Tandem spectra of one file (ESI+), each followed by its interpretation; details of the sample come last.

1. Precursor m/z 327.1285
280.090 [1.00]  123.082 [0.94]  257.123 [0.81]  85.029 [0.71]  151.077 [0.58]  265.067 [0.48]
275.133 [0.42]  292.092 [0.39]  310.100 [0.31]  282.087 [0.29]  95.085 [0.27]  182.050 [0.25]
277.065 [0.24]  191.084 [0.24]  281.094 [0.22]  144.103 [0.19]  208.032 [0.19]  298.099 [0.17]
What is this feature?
Ion C19H20ClN2O+, likely [M+H]+ of C19H19ClN2O; structure open. (p = 0.93). Eluted at 2.7 min.
Ranked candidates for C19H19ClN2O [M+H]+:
  OC1Cc2cccnc2C(=C2CCNCC2)c2ccc(Cl)cc21 (0.18)
  OC1Cc2cc(Cl)ccc2C(=C2CCNCC2)c2ncccc21 (0.15)
  not listed (0.67)
Peak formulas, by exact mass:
  95.085 C7H11+
  123.082 C8H11O+
  182.050 C10H11ClO+•
  257.123 C19H15N+•
  265.067 C17H12ClN+•
  280.090 C18H15ClN+
  292.092 C19H15ClN+
  310.100 C19H17ClNO+

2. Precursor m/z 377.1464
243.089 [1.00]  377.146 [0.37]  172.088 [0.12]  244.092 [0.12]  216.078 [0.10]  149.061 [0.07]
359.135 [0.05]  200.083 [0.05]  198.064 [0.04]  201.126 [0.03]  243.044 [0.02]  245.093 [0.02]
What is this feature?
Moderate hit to Riboflavin, c1(C)cc2c(cc1C)nc1c(=O)[nH]c(=O)nc-1n2CC(O)C(O)C(O)CO; C17H20N4O6 as [M+H]+. The formula is firmer than the structure. Eluted at 2.7 min.
Peak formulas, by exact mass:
  172.088 C10H10N3+
  200.083 C11H10N3O+
  377.146 C17H21N4O6+ precursor

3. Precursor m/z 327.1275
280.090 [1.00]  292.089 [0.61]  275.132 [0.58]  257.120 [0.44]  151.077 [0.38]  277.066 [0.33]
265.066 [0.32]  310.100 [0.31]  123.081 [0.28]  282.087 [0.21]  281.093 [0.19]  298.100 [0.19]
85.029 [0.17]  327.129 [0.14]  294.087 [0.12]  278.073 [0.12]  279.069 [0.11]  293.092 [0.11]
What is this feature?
Ion C19H20ClN2O+, likely [M+H]+ of C19H19ClN2O; structure open. (p = 0.96). Eluted at 2.8 min.
Ranked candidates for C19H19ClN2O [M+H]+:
  OC1Cc2cccnc2C(=C2CCNCC2)c2ccc(Cl)cc21 (0.18)
  OC1Cc2cc(Cl)ccc2C(=C2CCNCC2)c2ncccc21 (0.15)
  not listed (0.67)
Peak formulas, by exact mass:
  123.081 C8H11O+
  257.120 C19H15N+•
  265.066 C17H12ClN+•
  277.066 C18H12ClN+•
  280.090 C18H15ClN+
  292.089 C19H15ClN+
  298.100 C18H17ClNO+
  310.100 C19H17ClNO+
  327.129 C19H20ClN2O+ precursor

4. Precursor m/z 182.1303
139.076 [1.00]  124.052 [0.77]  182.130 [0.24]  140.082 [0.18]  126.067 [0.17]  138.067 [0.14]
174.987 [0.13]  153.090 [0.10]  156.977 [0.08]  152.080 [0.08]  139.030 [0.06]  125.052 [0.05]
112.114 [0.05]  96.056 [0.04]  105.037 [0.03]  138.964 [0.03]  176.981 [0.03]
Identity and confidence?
Ion C9H16N3O+, likely [M+H]+ of C9H15N3O; structure open. (p = 0.97). Eluted at 2.8 min.
Peak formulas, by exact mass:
  124.052 C5H6N3O+
  126.067 C5H8N3O+
  138.067 C6H8N3O+
  139.076 C6H9N3O+•
  140.082 C6H10N3O+
  182.130 C9H16N3O+ precursor

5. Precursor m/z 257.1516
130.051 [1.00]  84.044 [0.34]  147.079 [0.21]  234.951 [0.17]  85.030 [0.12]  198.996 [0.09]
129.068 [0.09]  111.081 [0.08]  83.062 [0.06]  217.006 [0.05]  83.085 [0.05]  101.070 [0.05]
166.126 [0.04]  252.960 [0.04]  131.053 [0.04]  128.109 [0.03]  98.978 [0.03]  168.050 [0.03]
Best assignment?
Ion C12H21N2O4+, likely [M+H]+ of C12H20N2O4; structure open. Class: Carboxylic acids and derivatives. (p = 0.96). Eluted at 2.9 min.
Ranked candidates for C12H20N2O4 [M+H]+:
  N(2)-[(2E)-3-methylhex-2-enoyl]-glutamine, CCCC(C)=CC(=O)NC(CCC(N)=O)C(=O)O (0.15)
  5-amino-2-(hept-2-enoylamino)-5-oxopentanoic acid, CCCCC=CC(=O)NC(CCC(N)=O)C(=O)O (in silico) (0.14)
  not listed (0.71)
Peak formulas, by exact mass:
  83.062 C4H7N2+
  84.044 C4H6NO+
  85.030 C4H5O2+
  111.081 C7H11O+
  129.068 C5H9N2O2+
  130.051 C5H8NO3+
  147.079 C5H11N2O3+

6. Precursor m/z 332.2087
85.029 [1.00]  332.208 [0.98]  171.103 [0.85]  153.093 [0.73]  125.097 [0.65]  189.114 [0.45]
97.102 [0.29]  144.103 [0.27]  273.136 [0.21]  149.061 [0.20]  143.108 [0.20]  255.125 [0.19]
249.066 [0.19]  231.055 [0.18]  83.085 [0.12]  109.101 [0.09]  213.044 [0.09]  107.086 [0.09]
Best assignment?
acylcarnitine; CAR 9:1;O2; C16H29NO6; [M+H]+. Eluted at 3.0 min.
Peak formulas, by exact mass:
  83.085 C6H11+
  85.029 C4H5O2+
  97.102 C7H13+
  107.086 C8H11+
  109.101 C8H13+
  125.097 C8H13O+
  143.108 C8H15O2+
  144.103 C7H14NO2+
  149.061 C9H9O2+
  153.093 C9H13O2+
  171.103 C9H15O3+
  189.114 C9H17O4+
  255.125 C13H19O5+
  273.136 C13H21O6+
  332.208 C16H30NO6+ precursor

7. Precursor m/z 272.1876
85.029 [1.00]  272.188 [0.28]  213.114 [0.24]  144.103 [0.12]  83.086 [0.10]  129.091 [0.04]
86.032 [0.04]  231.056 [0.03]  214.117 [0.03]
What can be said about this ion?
CAR 7:1, C14H25NO4, [M+H]+; acylcarnitine by its class-specific fragments. Eluted at 3.0 min.
Peak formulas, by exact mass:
  83.086 C6H11+
  85.029 C4H5O2+
  144.103 C7H14NO2+
  213.114 C11H17O4+
  272.188 C14H26NO4+ precursor

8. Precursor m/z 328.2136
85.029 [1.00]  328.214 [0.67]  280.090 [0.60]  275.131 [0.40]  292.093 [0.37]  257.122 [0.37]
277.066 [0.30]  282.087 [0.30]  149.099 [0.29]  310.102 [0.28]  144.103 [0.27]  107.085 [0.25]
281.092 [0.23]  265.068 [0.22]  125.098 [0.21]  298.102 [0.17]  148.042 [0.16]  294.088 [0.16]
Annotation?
CAR 10:2;O, C17H29NO5, [M+H]+; acylcarnitine by its class-specific fragments. Eluted at 3.0 min.
Peak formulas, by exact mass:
  85.029 C4H5O2+
  107.085 C8H11+
  125.098 C8H13O+
  144.103 C7H14NO2+
  328.214 C17H30NO5+ precursor

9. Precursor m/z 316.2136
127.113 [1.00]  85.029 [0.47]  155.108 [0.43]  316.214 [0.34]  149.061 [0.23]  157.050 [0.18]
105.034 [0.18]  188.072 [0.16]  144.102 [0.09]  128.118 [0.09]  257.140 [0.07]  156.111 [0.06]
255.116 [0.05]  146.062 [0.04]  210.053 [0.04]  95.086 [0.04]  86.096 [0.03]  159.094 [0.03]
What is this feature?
Lipid: CAR 9:1;O (C16H29NO5, [M+H]+). Eluted at 3.1 min.
Peak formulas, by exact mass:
  85.029 C4H5O2+
  105.034 C7H5O+
  127.113 C8H15O+
  144.102 C7H14NO2+
  146.062 C9H8NO+
  149.061 C9H9O2+
  155.108 C9H15O2+
  157.050 C7H9O4+
  257.140 C13H21O5+
  316.214 C16H30NO5+ precursor

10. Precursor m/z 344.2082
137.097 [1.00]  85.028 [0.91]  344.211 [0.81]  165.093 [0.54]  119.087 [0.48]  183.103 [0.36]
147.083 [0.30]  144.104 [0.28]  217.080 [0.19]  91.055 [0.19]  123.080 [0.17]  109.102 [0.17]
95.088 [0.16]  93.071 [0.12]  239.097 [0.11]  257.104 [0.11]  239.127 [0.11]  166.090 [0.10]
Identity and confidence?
Lipid: CAR 10:2;O2 (C17H29NO6, [M+H]+). Eluted at 3.1 min.
Peak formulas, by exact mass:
  85.028 C4H5O2+
  91.055 C7H7+
  93.071 C7H9+
  109.102 C8H13+
  119.087 C9H11+
  137.097 C9H13O+
  144.104 C7H14NO2+
  165.093 C10H13O2+
  183.103 C10H15O3+
  257.104 C12H17O6+
  344.211 C17H30NO6+ precursor

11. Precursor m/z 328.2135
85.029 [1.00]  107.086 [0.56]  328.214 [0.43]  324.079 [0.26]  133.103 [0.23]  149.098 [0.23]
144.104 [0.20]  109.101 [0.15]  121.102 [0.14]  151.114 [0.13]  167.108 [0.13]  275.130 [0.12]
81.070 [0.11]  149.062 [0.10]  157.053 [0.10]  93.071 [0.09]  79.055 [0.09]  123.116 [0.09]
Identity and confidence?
[M+H]+ of CAR 10:2;O, C17H29NO5 (rule-based lipid annotation). Eluted at 3.2 min.
Peak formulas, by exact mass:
  79.055 C6H7+
  81.070 C6H9+
  85.029 C4H5O2+
  93.071 C7H9+
  107.086 C8H11+
  109.101 C8H13+
  121.102 C9H13+
  133.103 C10H13+
  144.104 C7H14NO2+
  149.098 C10H13O+
  151.114 C10H15O+
  157.053 C10H7NO+•
  167.108 C10H15O2+
  328.214 C17H30NO5+ precursor

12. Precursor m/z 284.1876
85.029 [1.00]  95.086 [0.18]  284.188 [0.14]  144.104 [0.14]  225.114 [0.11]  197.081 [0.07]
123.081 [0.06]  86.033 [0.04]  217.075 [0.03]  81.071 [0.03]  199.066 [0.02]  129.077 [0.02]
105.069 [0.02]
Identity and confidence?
Fragments are those of a acylcarnitine. Mass fits CAR 8:2, C15H25NO4, as [M+H]+. Eluted at 3.2 min.
Peak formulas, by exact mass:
  85.029 C4H5O2+
  95.086 C7H11+
  123.081 C8H11O+
  144.104 C7H14NO2+
  225.114 C12H17O4+
  284.188 C15H26NO4+ precursor

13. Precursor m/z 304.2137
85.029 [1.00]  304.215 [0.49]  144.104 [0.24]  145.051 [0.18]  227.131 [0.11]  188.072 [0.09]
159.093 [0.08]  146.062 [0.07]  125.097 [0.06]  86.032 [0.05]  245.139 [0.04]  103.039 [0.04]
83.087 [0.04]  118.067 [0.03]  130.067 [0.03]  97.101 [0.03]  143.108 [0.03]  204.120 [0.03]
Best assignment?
Fragments are those of a acylcarnitine. Mass fits CAR 8:0;O, C15H29NO5, as [M+H]+. The places of the oxygens and of any double bond are not determined. Eluted at 3.2 min.
Peak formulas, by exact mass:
  85.029 C4H5O2+
  103.039 C4H7O3+
  125.097 C8H13O+
  145.051 C6H9O4+
  146.062 C9H8NO+
  245.139 C12H21O5+
  304.215 C15H30NO5+ precursor

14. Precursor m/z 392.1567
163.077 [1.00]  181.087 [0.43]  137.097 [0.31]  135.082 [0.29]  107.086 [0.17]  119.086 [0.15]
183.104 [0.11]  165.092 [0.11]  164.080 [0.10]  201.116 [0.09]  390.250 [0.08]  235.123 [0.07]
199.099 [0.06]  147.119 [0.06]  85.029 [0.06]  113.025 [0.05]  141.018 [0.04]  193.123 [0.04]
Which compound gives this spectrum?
Ion C16H26NO10+, likely [M+NH4]+ of C16H22O10; structure open. (p = 0.98). Eluted at 3.2 min.
Peak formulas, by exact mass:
  85.029 C4H5O2+
  107.086 C8H11+
  113.025 C5H5O3+
  119.086 C9H11+
  135.082 C9H11O+
  137.097 C9H13O+
  141.018 C6H5O4+
  163.077 C10H11O2+
  165.092 C10H13O2+
  181.087 C10H13O3+
  183.104 C10H15O3+
  193.123 C12H17O2+
  199.099 C10H15O4+

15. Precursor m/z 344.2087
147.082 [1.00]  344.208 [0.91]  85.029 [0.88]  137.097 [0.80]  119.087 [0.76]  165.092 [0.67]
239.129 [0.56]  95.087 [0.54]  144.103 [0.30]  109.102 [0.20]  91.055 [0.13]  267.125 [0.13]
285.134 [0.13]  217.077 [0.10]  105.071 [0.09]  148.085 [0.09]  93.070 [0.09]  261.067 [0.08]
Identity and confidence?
[M+H]+ of CAR 10:2;O2, C17H29NO6 (rule-based lipid annotation). Eluted at 3.3 min.
Peak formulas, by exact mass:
  85.029 C4H5O2+
  91.055 C7H7+
  93.070 C7H9+
  95.087 C7H11+
  105.071 C8H9+
  109.102 C8H13+
  119.087 C9H11+
  137.097 C9H13O+
  144.103 C7H14NO2+
  147.082 C10H11O+
  165.092 C10H13O2+
  239.129 C13H19O4+
  267.125 C14H19O5+
  285.134 C14H21O6+
  344.208 C17H30NO6+ precursor

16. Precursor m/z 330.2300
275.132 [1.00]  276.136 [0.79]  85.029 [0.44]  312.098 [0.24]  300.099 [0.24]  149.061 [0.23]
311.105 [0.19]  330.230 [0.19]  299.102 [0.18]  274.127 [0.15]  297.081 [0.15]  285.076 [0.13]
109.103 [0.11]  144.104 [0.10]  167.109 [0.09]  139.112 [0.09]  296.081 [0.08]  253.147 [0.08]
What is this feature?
Fragments are those of a acylcarnitine. Mass fits CAR 10:1;O, C17H31NO5, as [M+H]+. Eluted at 3.3 min.
Peak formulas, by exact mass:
  85.029 C4H5O2+
  109.103 C8H13+
  139.112 C9H15O+
  144.104 C7H14NO2+
  149.061 C9H9O2+
  167.109 C10H15O2+
  253.147 C14H21O4+
  330.230 C17H32NO5+ precursor

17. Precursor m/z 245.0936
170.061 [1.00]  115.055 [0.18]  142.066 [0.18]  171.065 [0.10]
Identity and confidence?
Ion C13H13N2O3+, likely [M+H]+ of C13H12N2O3; structure open. (p = 1.00). Eluted at 3.4 min.
Ranked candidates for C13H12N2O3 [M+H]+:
  Indolyl-3-acryloylglycine, O=C(O)CNC(=O)C=Cc1c[nH]c2ccccc12 (0.30)
  2-[3-(1H-indol-2-yl)prop-2-enoylamino]acetic acid, O=C(O)CNC(=O)C=Cc1cc2ccccc2[nH]1 (0.18)
  not listed (0.52)
Peak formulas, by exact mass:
  115.055 C9H7+
  142.066 C10H8N+
  170.061 C11H8NO+

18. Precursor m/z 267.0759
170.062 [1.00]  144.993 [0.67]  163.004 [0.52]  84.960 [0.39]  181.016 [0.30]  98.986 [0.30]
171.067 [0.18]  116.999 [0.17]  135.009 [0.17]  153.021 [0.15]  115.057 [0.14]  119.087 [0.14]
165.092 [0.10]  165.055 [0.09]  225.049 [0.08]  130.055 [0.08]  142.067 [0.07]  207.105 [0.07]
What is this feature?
Ion C13H12N2NaO3+, likely [M+Na]+ of C13H12N2O3; structure open. Class: Carboxylic acids and derivatives. (p = 0.91). Eluted at 3.4 min.
Ranked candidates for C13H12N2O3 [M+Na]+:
  Indolyl-3-acryloylglycine, O=C(O)CNC(=O)C=Cc1c[nH]c2ccccc12 (0.49)
  2-[3-(1H-indol-2-yl)prop-2-enoylamino]acetic acid, O=C(O)CNC(=O)C=Cc1cc2ccccc2[nH]1 (0.18)
  not listed (0.33)
Peak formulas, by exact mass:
  119.087 C9H11+
  142.067 C10H8N+
  165.055 C9H9O3+
  170.062 C11H8NO+

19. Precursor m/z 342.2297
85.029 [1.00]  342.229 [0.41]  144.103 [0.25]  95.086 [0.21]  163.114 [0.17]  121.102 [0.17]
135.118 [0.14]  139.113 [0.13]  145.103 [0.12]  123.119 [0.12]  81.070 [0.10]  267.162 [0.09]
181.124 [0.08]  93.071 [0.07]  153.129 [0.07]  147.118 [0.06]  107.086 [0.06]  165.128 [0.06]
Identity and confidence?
acylcarnitine; CAR 11:2;O; C18H31NO5; [M+H]+. Eluted at 3.4 min.
Peak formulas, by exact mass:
  81.070 C6H9+
  85.029 C4H5O2+
  93.071 C7H9+
  95.086 C7H11+
  107.086 C8H11+
  121.102 C9H13+
  123.119 C9H15+
  135.118 C10H15+
  139.113 C9H15O+
  144.103 C7H14NO2+
  145.103 C11H13+
  147.118 C11H15+
  153.129 C10H17O+
  163.114 C11H15O+
  165.128 C11H17O+
  181.124 C11H17O2+
  267.162 C15H23O4+
  342.229 C18H32NO5+ precursor

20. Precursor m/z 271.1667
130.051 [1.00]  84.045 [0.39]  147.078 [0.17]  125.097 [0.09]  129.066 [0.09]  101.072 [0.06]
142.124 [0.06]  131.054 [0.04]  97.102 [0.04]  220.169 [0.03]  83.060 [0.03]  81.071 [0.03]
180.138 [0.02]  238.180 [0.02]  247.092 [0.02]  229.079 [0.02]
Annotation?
Ion C13H23N2O4+, likely [M+H]+ of C13H22N2O4; structure open. (p = 0.93). Eluted at 3.5 min.
Peak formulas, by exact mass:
  84.045 C4H6NO+
  97.102 C7H13+
  101.072 C4H9N2O+
  125.097 C8H13O+
  129.066 C5H9N2O2+
  130.051 C5H8NO3+
  142.124 C8H16NO+
  147.078 C5H11N2O3+

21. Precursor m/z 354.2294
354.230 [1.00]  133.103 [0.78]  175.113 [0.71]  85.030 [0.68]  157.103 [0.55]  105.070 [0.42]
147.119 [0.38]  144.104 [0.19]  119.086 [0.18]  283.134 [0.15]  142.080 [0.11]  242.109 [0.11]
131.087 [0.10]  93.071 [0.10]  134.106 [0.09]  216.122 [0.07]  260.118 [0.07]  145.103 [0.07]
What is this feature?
Lipid: CAR 12:3;O (C19H31NO5, [M+H]+). Eluted at 3.5 min.
Peak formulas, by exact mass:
  85.030 C4H5O2+
  93.071 C7H9+
  105.070 C8H9+
  119.086 C9H11+
  131.087 C10H11+
  133.103 C10H13+
  142.080 C11H10+•
  145.103 C11H13+
  147.119 C11H15+
  157.103 C12H13+
  175.113 C12H15O+
  354.230 C19H32NO5+ precursor

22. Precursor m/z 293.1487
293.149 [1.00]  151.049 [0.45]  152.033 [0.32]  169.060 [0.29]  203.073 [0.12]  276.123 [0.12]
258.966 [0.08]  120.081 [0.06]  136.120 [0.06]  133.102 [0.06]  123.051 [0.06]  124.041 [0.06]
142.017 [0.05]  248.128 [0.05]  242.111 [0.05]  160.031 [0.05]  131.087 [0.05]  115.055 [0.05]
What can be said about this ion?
Ion C13H22N2NaO4+, likely [M+Na]+ of C13H22N2O4; structure open. (p = 0.95). Eluted at 3.5 min.
Peak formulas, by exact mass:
  115.055 C9H7+
  120.081 C8H10N+
  124.041 C6H6NO2+
  131.087 C10H11+
  133.102 C10H13+
  151.049 C5H8N2NaO2+
  152.033 C5H7NNaO3+
  169.060 C5H10N2NaO3+
  248.128 C12H19NNaO3+
  276.123 C13H19NNaO4+
  293.149 C13H22N2NaO4+ precursor

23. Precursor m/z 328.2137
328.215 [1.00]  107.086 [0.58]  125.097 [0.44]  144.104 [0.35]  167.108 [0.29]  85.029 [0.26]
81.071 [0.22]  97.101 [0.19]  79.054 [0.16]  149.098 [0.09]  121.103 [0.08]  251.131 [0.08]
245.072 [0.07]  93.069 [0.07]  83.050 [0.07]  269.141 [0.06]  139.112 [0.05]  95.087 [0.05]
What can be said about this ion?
Level 3: CAR 10:2;O | C17H29NO5 | [M+H]+. Eluted at 3.5 min.
Peak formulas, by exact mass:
  79.054 C6H7+
  81.071 C6H9+
  83.050 C5H7O+
  85.029 C4H5O2+
  95.087 C7H11+
  97.101 C7H13+
  107.086 C8H11+
  125.097 C8H13O+
  139.112 C9H15O+
  149.098 C10H13O+
  167.108 C10H15O2+
  251.131 C14H19O4+
  269.141 C14H21O5+
  328.215 C17H30NO5+ precursor

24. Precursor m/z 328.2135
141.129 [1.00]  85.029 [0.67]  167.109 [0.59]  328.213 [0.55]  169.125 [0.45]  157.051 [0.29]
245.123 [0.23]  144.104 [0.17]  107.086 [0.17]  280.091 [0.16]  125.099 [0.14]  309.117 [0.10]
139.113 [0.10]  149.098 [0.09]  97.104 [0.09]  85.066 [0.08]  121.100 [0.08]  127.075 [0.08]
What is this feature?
Fragments are those of a acylcarnitine. Mass fits CAR 10:2;O, C17H29NO5, as [M+H]+. Eluted at 3.6 min.
Peak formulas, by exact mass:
  85.029 C4H5O2+
  85.066 C5H9O+
  107.086 C8H11+
  127.075 C7H11O2+
  139.113 C9H15O+
  141.129 C9H17O+
  144.104 C7H14NO2+
  149.098 C10H13O+
  157.051 C7H9O4+
  167.109 C10H15O2+
  169.125 C10H17O2+
  328.213 C17H30NO5+ precursor

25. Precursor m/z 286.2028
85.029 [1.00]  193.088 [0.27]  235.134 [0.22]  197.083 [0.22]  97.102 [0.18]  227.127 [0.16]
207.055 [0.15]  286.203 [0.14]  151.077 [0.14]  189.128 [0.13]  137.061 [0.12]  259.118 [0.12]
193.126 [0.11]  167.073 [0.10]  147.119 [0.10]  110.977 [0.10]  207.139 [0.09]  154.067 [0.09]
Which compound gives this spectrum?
Composition C15H28NO4+; not identified further. (p = 0.92). Eluted at 3.6 min.
Peak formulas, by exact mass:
  85.029 C4H5O2+
  97.102 C7H13+
  137.061 C8H9O2+
  151.077 C9H11O2+
  189.128 C13H17O+
  207.139 C13H19O2+
  286.203 C15H28NO4+ precursor

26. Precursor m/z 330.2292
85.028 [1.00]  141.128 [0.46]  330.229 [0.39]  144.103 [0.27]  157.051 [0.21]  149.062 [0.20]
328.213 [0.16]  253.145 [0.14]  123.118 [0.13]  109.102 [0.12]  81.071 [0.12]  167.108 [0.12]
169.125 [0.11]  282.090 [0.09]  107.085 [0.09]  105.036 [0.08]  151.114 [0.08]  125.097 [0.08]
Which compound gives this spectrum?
Lipid: CAR 10:1;O (C17H31NO5, [M+H]+). Eluted at 3.6 min.
Peak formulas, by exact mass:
  81.071 C6H9+
  85.028 C4H5O2+
  109.102 C8H13+
  123.118 C9H15+
  125.097 C8H13O+
  141.128 C9H17O+
  144.103 C7H14NO2+
  149.062 C9H9O2+
  151.114 C10H15O+
  157.051 C7H9O4+
  167.108 C10H15O2+
  253.145 C14H21O4+
  330.229 C17H32NO5+ precursor

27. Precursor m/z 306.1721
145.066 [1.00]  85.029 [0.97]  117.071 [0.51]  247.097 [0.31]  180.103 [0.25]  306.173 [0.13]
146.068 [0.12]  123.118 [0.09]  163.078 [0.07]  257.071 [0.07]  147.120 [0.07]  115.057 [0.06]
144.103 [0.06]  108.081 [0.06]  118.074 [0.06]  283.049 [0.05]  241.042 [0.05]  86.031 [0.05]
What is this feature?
Composition C17H24NO4+; not identified further. (p = 1.00). Eluted at 3.6 min.
Peak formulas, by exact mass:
  85.029 C4H5O2+
  108.081 C7H10N+
  117.071 C9H9+
  123.118 C9H15+
  144.103 C7H14NO2+
  145.066 C10H9O+
  163.078 C10H11O2+
  180.103 C10H14NO2+
  247.097 C14H15O4+
  306.173 C17H24NO4+ precursor

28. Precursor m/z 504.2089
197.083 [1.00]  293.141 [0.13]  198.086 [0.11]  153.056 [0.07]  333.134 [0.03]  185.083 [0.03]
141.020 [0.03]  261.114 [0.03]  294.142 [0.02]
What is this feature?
Ion C22H34NO12+, likely [M+NH4]+ of C22H30O12; structure open. (p = 0.98). Eluted at 3.6 min.
Peak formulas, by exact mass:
  153.056 C8H9O3+
  197.083 C10H13O4+
  293.141 C16H21O5+

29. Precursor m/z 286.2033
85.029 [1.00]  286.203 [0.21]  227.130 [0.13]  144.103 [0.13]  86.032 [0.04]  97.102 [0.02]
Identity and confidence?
Composition C15H28NO4+; not identified further. Class: Fatty Acyls. (p = 1.00). Eluted at 3.6 min.
Peak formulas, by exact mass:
  85.029 C4H5O2+
  144.103 C7H14NO2+
  227.130 C12H19O4+
  286.203 C15H28NO4+ precursor

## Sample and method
Source: Homo sapiens
Instrument: impact
Run details: material: Urine; method: C18 RP-UHPLC, positive mode, Bruker Maxis Impact; clinical group: type 1 diabetes
Title: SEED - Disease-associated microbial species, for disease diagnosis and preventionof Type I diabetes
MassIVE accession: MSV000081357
